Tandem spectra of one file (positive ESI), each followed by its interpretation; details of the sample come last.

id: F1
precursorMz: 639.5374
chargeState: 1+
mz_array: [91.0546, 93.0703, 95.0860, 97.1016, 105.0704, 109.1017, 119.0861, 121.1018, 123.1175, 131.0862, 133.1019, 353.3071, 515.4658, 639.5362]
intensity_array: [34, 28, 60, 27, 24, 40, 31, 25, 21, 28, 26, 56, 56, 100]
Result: Best ion formula, uncertain: C42H71O4+. Eluted at 986 s.
Annotated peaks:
91.0546 C7H7+
93.0703 C7H9+
95.0860 C7H11+
97.1016 C7H13+
105.0704 C8H9+
109.1017 C8H13+
119.0861 C9H11+
121.1018 C9H13+
123.1175 C9H15+
131.0862 C10H11+
133.1019 C10H13+
353.3071 C22H41O3+
639.5362 C42H71O4+ (precursor)

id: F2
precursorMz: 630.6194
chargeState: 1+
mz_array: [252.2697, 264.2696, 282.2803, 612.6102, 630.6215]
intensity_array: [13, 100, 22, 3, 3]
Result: Likely formula C42H81NO3 ([M+H-H2O]+, ion C42H80NO2+). Likely class: Sphingolipids. Eluted at 1475 s.
Annotated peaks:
252.2697 C17H34N+
264.2696 C18H34N+
282.2803 C18H36NO+
630.6215 C42H80NO2+ (precursor)

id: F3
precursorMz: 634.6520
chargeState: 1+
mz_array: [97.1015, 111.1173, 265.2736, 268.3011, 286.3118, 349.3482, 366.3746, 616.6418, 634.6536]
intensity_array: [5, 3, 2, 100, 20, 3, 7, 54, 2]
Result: Level 3: related to Cer 42:1;O2, with -O (-15.9949 Da). Likely C42H83NO2, observed as [M+H]+. Probably one oxygen fewer (a deoxy form); the site is not known. Treat the relationship as a lead only. Eluted at 1519 s.
Annotated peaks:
97.1015 C7H13+
111.1173 C8H15+
268.3011 C18H38N+
286.3118 C18H40NO+
349.3482 C24H45O+
366.3746 C24H48NO+
616.6418 C42H82NO+ (loss of H2O)
634.6536 C42H84NO2+ (precursor)

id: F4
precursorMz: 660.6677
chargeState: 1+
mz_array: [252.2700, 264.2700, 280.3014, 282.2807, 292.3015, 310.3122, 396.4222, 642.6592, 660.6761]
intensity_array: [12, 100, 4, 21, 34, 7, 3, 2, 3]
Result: Lipid: Cer 44:1;O2 (C44H87NO3, [M+H-H2O]+). Sum composition; the individual chains are not resolved. Eluted at 1570 s.
Annotated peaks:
252.2700 C17H34N+
264.2700 C18H34N+
280.3014 C19H38N+
282.2807 C18H36NO+
292.3015 C20H38N+
310.3122 C20H40NO+

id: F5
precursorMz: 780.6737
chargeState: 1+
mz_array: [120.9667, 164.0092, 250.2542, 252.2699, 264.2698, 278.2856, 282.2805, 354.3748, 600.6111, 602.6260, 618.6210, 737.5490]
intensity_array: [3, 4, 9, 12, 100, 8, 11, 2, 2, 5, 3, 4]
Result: Likely formula C47H91NO8 ([M+H-H2O]+, ion C47H90NO7+). Eluted at 1451 s.
Annotated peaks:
250.2542 C17H32N+
252.2699 C17H34N+
264.2698 C18H34N+
278.2856 C19H36N+
282.2805 C18H36NO+
602.6260 C41H80NO+ (loss of C6H10O6)

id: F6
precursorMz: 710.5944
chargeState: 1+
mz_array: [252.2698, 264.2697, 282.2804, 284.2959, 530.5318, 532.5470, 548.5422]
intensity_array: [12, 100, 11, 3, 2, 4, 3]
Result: Likely formula C42H81NO8 ([M+H-H2O]+, ion C42H80NO7+). Likely class: Sphingolipids. Eluted at 1281 s.
Annotated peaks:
252.2698 C17H34N+
264.2697 C18H34N+
282.2804 C18H36NO+
532.5470 C36H70NO+ (loss of C6H10O6)

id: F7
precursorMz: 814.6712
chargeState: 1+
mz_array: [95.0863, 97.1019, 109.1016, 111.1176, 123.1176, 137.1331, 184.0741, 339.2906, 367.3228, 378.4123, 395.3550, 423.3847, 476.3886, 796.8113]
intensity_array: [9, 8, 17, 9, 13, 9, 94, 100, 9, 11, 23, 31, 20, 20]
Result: Ion formula C47H93NO7P+; adduct and structure open. Likely class: Glycerophospholipids. Eluted at 1545 s.
Annotated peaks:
95.0863 C7H11+
97.1019 C7H13+
109.1016 C8H13+
111.1176 C8H15+
123.1176 C9H15+
137.1331 C10H17+
184.0741 C5H15NO4P+
339.2906 C21H39O3+
367.3228 C23H43O3+
378.4123 C26H52N+
395.3550 C25H47O3+
423.3847 C27H51O3+
476.3886 C26H55NO4P+

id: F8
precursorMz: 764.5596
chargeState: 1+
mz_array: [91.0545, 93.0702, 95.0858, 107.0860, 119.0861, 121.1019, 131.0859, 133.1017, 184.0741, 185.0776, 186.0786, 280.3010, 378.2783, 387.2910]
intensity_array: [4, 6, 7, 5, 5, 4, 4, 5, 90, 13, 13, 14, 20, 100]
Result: Level 3: PC O-36:6 | C44H78NO7P | [M+H]+. Sum composition; the individual chains are not resolved. Eluted at 1273 s.
Annotated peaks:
91.0545 C7H7+
93.0702 C7H9+
95.0858 C7H11+
107.0860 C8H11+
119.0861 C9H11+
121.1019 C9H13+
133.1017 C10H13+
184.0741 C5H15NO4P+
280.3010 C19H38N+
378.2783 C19H41NO4P+
387.2910 C25H39O3+

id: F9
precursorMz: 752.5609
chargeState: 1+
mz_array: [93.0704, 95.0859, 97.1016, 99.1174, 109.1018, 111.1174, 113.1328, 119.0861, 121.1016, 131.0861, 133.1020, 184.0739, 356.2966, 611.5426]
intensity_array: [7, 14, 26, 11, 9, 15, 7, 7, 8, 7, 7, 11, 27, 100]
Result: Ion formula C43H79NO7P+; adduct and structure open. Likely class: Glycerophospholipids. Eluted at 1257 s.
Annotated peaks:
93.0704 C7H9+
95.0859 C7H11+
97.1016 C7H13+
99.1174 C7H15+
109.1018 C8H13+
111.1174 C8H15+
113.1328 C8H17+
119.0861 C9H11+
121.1016 C9H13+
131.0861 C10H11+
133.1020 C10H13+
184.0739 C5H15NO4P+
356.2966 C24H38NO+
611.5426 C41H71O3+ (loss of C2H8NO4P)

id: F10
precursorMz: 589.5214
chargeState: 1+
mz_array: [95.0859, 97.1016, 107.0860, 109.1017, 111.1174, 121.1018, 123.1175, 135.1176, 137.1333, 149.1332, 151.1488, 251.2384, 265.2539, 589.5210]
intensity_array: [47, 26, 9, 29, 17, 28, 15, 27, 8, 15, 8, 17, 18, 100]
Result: Ion formula C38H69O4+; adduct and structure open. Likely class: Glycerolipids. Eluted at 967 s.
Annotated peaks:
95.0859 C7H11+
97.1016 C7H13+
107.0860 C8H11+
109.1017 C8H13+
111.1174 C8H15+
121.1018 C9H13+
123.1175 C9H15+
135.1176 C10H15+
137.1333 C10H17+
149.1332 C11H17+
151.1488 C11H19+
251.2384 C17H31O+
265.2539 C18H33O+
589.5210 C38H69O4+ (precursor)

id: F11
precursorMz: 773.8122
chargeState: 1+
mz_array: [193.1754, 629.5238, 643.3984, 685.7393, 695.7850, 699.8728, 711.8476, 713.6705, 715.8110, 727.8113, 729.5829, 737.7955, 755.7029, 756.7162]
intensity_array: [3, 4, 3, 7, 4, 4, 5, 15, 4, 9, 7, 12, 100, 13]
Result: Unknown. Eluted at 1585 s.

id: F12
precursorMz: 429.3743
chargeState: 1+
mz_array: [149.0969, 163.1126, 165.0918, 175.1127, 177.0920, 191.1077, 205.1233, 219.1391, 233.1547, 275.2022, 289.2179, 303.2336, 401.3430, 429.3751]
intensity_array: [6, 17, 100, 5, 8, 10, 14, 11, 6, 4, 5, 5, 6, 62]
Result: Ion formula C29H49O2+; adduct and structure open. Likely class: Prenol lipids. Eluted at 971 s.
Annotated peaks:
149.0969 C10H13O+
163.1126 C11H15O+
165.0918 C10H13O2+
175.1127 C12H15O+
177.0920 C11H13O2+
191.1077 C12H15O2+
205.1233 C13H17O2+
219.1391 C14H19O2+
233.1547 C15H21O2+ (loss of C14H28)
275.2022 C18H27O2+ (loss of C11H22)
289.2179 C19H29O2+ (loss of C10H20)
303.2336 C20H31O2+ (loss of C9H18)
401.3430 C27H45O2+ (loss of C2H4)
429.3751 C29H49O2+ (precursor)

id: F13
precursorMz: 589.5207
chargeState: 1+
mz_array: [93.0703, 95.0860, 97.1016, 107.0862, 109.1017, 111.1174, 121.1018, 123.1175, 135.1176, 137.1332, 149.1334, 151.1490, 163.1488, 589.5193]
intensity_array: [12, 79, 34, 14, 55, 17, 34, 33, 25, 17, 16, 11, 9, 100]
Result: Ion formula C38H69O4+; adduct and structure open. Eluted at 992 s.
Annotated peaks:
93.0703 C7H9+
95.0860 C7H11+
97.1016 C7H13+
107.0862 C8H11+
109.1017 C8H13+
111.1174 C8H15+
121.1018 C9H13+
123.1175 C9H15+
135.1176 C10H15+
137.1332 C10H17+
149.1334 C11H17+
151.1490 C11H19+
163.1488 C12H19+
589.5193 C38H69O4+ (precursor)

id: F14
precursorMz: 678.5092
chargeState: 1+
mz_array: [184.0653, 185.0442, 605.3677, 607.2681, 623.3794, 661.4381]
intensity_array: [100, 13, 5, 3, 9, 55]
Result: Ion formula C36H73NO8P+; adduct and structure open. Eluted at 985 s.

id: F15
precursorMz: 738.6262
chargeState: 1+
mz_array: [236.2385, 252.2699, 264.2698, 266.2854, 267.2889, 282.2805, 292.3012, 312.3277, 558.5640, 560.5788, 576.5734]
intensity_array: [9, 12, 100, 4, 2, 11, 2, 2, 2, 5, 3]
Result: Likely formula C44H85NO8 ([M+H-H2O]+, ion C44H84NO7+). Likely class: Sphingolipids. Eluted at 1366 s.
Annotated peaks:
236.2385 C16H30N+
252.2699 C17H34N+
264.2698 C18H34N+
266.2854 C18H36N+
282.2805 C18H36NO+
560.5788 C38H74NO+ (loss of C6H10O6)

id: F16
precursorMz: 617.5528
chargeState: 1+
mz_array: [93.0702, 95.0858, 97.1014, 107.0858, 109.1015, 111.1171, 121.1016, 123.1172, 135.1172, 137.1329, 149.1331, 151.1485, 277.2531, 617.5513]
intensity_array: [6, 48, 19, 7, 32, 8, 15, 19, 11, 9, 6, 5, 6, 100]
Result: Ion formula C40H73O4+; adduct and structure open. Likely class: Glycerolipids. Eluted at 1102 s.
Annotated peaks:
93.0702 C7H9+
95.0858 C7H11+
97.1014 C7H13+
107.0858 C8H11+
109.1015 C8H13+
111.1171 C8H15+
121.1016 C9H13+
123.1172 C9H15+
135.1172 C10H15+
137.1329 C10H17+
149.1331 C11H17+
151.1485 C11H19+
277.2531 C19H33O+
617.5513 C40H73O4+ (precursor)

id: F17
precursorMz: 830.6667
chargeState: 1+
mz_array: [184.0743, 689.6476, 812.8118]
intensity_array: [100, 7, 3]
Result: Ion formula C47H93NO8P+; adduct and structure open. Likely class: Glycerophospholipids. Eluted at 1525 s.
Annotated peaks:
184.0743 C5H15NO4P+
689.6476 C45H85O4+ (loss of C2H8NO4P)

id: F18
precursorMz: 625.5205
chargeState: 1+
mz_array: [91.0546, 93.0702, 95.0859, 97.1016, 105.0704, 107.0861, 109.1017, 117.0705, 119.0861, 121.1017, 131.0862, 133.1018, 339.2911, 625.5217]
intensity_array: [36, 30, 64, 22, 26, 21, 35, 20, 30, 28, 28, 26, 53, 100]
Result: Ion formula C41H69O4+; adduct and structure open. Likely class: Glycerolipids. Eluted at 1179 s.
Annotated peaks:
91.0546 C7H7+
93.0702 C7H9+
95.0859 C7H11+
97.1016 C7H13+
105.0704 C8H9+
107.0861 C8H11+
109.1017 C8H13+
117.0705 C9H9+
119.0861 C9H11+
121.1017 C9H13+
131.0862 C10H11+
133.1018 C10H13+
339.2911 C21H39O3+
625.5217 C41H69O4+ (precursor)

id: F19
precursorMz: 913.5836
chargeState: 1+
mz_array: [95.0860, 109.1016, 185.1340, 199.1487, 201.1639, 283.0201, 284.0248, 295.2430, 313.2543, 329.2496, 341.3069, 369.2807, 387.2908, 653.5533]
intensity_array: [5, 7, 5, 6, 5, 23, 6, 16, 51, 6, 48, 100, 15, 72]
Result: Likely formula C49H85O13P ([M+H]+, ion C49H86O13P+). Likely class: Glycerophospholipids. Eluted at 1048 s.
Annotated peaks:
95.0860 C7H11+
109.1016 C8H13+
185.1340 C14H17+
199.1487 C15H19+
201.1639 C15H21+
295.2430 C22H31+
313.2543 C22H33O+
329.2496 C22H33O2+
341.3069 C21H41O3+
369.2807 C25H37O2+
387.2908 C25H39O3+

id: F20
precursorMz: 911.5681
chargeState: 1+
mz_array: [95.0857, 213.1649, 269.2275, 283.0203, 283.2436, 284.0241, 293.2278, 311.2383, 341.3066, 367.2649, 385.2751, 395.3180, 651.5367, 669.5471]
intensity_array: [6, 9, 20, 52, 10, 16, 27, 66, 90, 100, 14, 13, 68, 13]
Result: Likely formula C49H83O13P ([M+H]+, ion C49H84O13P+). Likely class: Glycerophospholipids. Eluted at 1012 s.
Annotated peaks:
95.0857 C7H11+
213.1649 C16H21+
269.2275 C20H29+
283.2436 C21H31+
293.2278 C22H29+
311.2383 C22H31O+
341.3066 C21H41O3+
367.2649 C25H35O2+
385.2751 C25H37O3+
395.3180 C24H43O4+

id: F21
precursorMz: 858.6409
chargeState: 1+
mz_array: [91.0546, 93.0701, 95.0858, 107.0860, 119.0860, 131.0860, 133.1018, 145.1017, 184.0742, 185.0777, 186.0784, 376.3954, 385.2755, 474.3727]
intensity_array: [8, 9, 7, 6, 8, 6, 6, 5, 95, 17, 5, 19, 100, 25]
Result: Ion formula C51H89NO7P+; adduct and structure open. Likely class: Glycerophospholipids. Eluted at 1433 s.
Annotated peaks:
91.0546 C7H7+
93.0701 C7H9+
95.0858 C7H11+
107.0860 C8H11+
119.0860 C9H11+
131.0860 C10H11+
133.1018 C10H13+
145.1017 C11H13+
184.0742 C5H15NO4P+
376.3954 C26H50N+
385.2755 C25H37O3+
474.3727 C26H53NO4P+

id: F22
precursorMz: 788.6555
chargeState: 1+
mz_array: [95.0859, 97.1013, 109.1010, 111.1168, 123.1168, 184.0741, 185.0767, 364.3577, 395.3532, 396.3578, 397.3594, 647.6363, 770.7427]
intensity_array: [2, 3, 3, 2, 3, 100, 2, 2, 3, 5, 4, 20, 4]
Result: Level 4: C45H91NO7P+. Eluted at 1508 s.
Annotated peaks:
184.0741 C5H15NO4P+
647.6363 C43H83O3+ (loss of C2H8NO4P)

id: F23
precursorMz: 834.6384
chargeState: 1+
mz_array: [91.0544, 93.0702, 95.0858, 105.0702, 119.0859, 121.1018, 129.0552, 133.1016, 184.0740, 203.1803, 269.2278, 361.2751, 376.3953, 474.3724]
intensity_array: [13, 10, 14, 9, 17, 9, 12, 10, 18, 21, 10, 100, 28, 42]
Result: Ion formula C49H89NO7P+; adduct and structure open. Likely class: Glycerophospholipids. Eluted at 1448 s.
Annotated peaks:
91.0544 C7H7+
93.0702 C7H9+
95.0858 C7H11+
105.0702 C8H9+
119.0859 C9H11+
121.1018 C9H13+
129.0552 C6H9O3+
133.1016 C10H13+
184.0740 C5H15NO4P+
203.1803 C15H23+
269.2278 C20H29+
361.2751 C23H37O3+
376.3953 C26H50N+
474.3724 C26H53NO4P+

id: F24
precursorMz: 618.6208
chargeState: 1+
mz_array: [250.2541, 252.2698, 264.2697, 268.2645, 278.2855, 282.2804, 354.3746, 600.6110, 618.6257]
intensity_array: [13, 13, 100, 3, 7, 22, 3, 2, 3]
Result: Lipid: Cer 18:1;O2/23:0 (C41H81NO3, [M+H-H2O]+). Eluted at 1504 s.
Annotated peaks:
250.2541 C17H32N+
252.2698 C17H34N+
264.2697 C18H34N+
278.2855 C19H36N+
282.2804 C18H36NO+
618.6257 C41H80NO2+ (precursor)

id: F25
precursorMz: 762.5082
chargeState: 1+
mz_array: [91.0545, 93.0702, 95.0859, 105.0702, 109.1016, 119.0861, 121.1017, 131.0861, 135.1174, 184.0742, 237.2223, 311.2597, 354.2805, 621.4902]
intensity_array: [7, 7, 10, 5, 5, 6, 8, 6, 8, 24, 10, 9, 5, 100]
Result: Ion formula C43H73NO8P+; adduct and structure open. Eluted at 1030 s.
Annotated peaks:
91.0545 C7H7+
93.0702 C7H9+
95.0859 C7H11+
105.0702 C8H9+
109.1016 C8H13+
119.0861 C9H11+
121.1017 C9H13+
131.0861 C10H11+
135.1174 C10H15+
184.0742 C5H15NO4P+
237.2223 C16H29O+
311.2597 C19H35O3+
354.2805 C24H36NO+
621.4902 C41H65O4+ (loss of C2H8NO4P)

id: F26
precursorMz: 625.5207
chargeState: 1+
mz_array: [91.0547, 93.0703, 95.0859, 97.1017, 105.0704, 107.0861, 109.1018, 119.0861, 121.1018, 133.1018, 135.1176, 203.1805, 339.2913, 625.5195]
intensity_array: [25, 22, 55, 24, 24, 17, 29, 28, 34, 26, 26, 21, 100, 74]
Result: Ion formula C41H69O4+; adduct and structure open. Eluted at 940 s.
Annotated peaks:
91.0547 C7H7+
93.0703 C7H9+
95.0859 C7H11+
97.1017 C7H13+
105.0704 C8H9+
107.0861 C8H11+
109.1018 C8H13+
119.0861 C9H11+
121.1018 C9H13+
133.1018 C10H13+
135.1176 C10H15+
203.1805 C15H23+
339.2913 C21H39O3+
625.5195 C41H69O4+ (precursor)

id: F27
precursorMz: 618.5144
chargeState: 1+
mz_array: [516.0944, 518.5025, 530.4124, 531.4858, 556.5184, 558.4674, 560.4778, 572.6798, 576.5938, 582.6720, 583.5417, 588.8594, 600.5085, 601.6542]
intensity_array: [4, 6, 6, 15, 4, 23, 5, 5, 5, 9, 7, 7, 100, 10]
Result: Not annotated. Eluted at 1018 s.

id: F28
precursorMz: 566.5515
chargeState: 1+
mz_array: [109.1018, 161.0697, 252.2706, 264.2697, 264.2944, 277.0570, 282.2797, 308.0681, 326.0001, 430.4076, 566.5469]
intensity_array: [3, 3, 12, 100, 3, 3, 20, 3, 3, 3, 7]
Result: ceramide; Cer 18:1;O2/18:0; C36H71NO3; [M+H]+. Eluted at 1358 s.
Annotated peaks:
252.2706 C17H34N+
264.2697 C18H34N+
282.2797 C18H36NO+
566.5469 C36H72NO3+ (precursor)

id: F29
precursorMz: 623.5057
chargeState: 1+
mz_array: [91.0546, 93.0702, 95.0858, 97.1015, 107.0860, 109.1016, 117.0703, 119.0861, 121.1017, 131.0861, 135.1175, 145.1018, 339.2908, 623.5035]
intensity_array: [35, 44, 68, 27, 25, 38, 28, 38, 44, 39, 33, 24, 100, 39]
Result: Ion formula C41H67O4+; adduct and structure open. Likely class: Glycerolipids. Eluted at 1104 s.
Annotated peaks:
91.0546 C7H7+
93.0702 C7H9+
95.0858 C7H11+
97.1015 C7H13+
107.0860 C8H11+
109.1016 C8H13+
117.0703 C9H9+
119.0861 C9H11+
121.1017 C9H13+
131.0861 C10H11+
135.1175 C10H15+
145.1018 C11H13+
339.2908 C21H39O3+
623.5035 C41H67O4+ (precursor)

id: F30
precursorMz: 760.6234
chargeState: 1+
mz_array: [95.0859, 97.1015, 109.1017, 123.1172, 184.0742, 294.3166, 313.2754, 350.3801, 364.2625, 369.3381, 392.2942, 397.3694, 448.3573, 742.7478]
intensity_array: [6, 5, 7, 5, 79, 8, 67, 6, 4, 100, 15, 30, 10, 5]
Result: [M+H]+ of PC O-35:1, C43H86NO7P (rule-based lipid annotation). Sum composition; the individual chains are not resolved. Eluted at 1499 s.
Annotated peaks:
95.0859 C7H11+
97.1015 C7H13+
109.1017 C8H13+
123.1172 C9H15+
184.0742 C5H15NO4P+
294.3166 C20H40N+
313.2754 C19H37O3+
350.3801 C24H48N+
364.2625 C18H39NO4P+
369.3381 C23H45O3+
392.2942 C20H43NO4P+
397.3694 C25H49O3+
448.3573 C24H51NO4P+

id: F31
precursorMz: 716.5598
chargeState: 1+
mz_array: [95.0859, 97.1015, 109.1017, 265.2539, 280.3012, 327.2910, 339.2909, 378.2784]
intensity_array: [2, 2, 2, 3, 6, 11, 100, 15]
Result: Ion formula C40H79NO7P+; adduct and structure open. Likely class: Glycerophospholipids. Eluted at 1345 s.
Annotated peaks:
280.3012 C19H38N+
327.2910 C20H39O3+
339.2909 C21H39O3+
378.2784 C19H41NO4P+

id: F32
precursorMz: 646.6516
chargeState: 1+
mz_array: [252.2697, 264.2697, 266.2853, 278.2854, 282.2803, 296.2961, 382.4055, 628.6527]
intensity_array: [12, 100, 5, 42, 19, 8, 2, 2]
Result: Level 3: Cer 43:1;O2 | C43H85NO3 | [M+H-H2O]+. Eluted at 1543 s.
Annotated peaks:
252.2697 C17H34N+
264.2697 C18H34N+
266.2853 C18H36N+
278.2854 C19H36N+
282.2803 C18H36NO+
296.2961 C19H38NO+

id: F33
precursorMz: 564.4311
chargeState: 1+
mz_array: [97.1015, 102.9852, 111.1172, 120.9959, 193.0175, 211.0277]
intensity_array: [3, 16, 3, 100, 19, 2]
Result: Ion formula C30H62NO6S+; adduct and structure open. Eluted at 1030 s.
Annotated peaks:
102.9852 C3H3O2S+
120.9959 C3H5O3S+
193.0175 C6H9O5S+

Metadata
Species: Homo sapiens
Instrument: LTQ Orbitrap Velos
Study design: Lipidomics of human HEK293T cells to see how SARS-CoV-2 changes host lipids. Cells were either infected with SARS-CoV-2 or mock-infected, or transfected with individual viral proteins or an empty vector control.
This injection: time: 24 h; material: cells; treatment: SARS-CoV-2 infection (USA-WA1/2020); strain: HEK293T-ACE2
Study: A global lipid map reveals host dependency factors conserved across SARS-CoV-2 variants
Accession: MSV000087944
